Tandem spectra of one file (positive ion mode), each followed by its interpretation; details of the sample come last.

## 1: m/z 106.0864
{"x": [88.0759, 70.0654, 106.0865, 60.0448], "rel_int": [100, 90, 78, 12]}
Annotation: Best structure, with high confidence: Diethanolamine, OCCNCCO (C4H11NO2, [M+H]+). Eluted at 75 s.
Chance of each structure for C4H11NO2 [M+H]+: Diethanolamine, OCCNCCO 0.92; not listed 0.08
Assigned peaks: m/z 106.0865 C4H12NO2+ (precursor); m/z 88.0759 C4H10NO+ loss of H2O; m/z 70.0654 C4H8N+ loss of 2 H2O; m/z 60.0448 C2H6NO+ loss of C2H6O

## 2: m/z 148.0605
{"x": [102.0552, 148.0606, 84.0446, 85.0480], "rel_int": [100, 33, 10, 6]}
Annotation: C5H10NO4+; most likely C5H9NO4 as [M+H]+. No structure assigned. Eluted at 77 s.
Chance of each structure for C5H9NO4 [M+H]+: threo-beta-Methylaspartic acid, CC(C(=O)O)C(N)C(=O)O 0.13; 4-Hydroxyglutamate semialdehyde, NC(CC(O)C=O)C(=O)O 0.06; glutamic acid, NC(CCC(=O)O)C(=O)O 0.05; not listed 0.76
Assigned peaks: m/z 148.0606 C5H10NO4+ (precursor); m/z 102.0552 C4H8NO2+ loss of CH2O2; m/z 84.0446 C4H6NO+ loss of CH2O2 + H2O

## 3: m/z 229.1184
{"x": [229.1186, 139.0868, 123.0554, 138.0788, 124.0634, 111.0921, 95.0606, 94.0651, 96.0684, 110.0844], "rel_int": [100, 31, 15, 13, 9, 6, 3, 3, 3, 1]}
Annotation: Tentative composition C10H17N2O4+. Eluted at 77 s.
Assigned peaks: m/z 229.1186 C10H17N2O4+ (precursor); m/z 139.0868 C7H11N2O+ loss of C3H6O3; m/z 138.0788 C7H10N2O+•; m/z 124.0634 C6H8N2O+•; m/z 123.0554 C6H7N2O+ loss of C4H10O3; m/z 111.0921 C6H11N2+ loss of C4H6O4; m/z 95.0606 C5H7N2+ loss of C5H10O4; m/z 94.0651 C6H8N+ loss of C4H9NO4

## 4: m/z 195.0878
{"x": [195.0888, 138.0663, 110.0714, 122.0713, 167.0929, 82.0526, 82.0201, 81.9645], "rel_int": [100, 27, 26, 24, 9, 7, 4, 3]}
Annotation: The ion is C8H11N4O2+. Eluted at 77 s.
Assigned peaks: m/z 195.0888 C8H11N4O2+ (precursor); m/z 167.0929 C7H11N4O+ loss of CO; m/z 138.0663 C6H8N3O+ loss of C2H3NO; m/z 122.0713 C6H8N3+ loss of C2H3NO2; m/z 110.0714 C5H8N3+ loss of C3H3NO2

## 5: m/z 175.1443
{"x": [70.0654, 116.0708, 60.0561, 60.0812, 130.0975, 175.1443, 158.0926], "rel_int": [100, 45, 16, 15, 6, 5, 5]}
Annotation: The ion is C8H19N2O2+. Eluted at 71 s.
Assigned peaks: m/z 175.1443 C8H19N2O2+ (precursor); m/z 116.0708 C5H10NO2+ loss of C3H9N; m/z 70.0654 C4H8N+ loss of C4H11NO2; m/z 60.0812 C3H10N+ loss of C5H9NO2

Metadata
Organism or sample type: Camellia sinensis
Instrument: Thermo Q-Exactive Focus
Material: dark tea leaves
Dataset: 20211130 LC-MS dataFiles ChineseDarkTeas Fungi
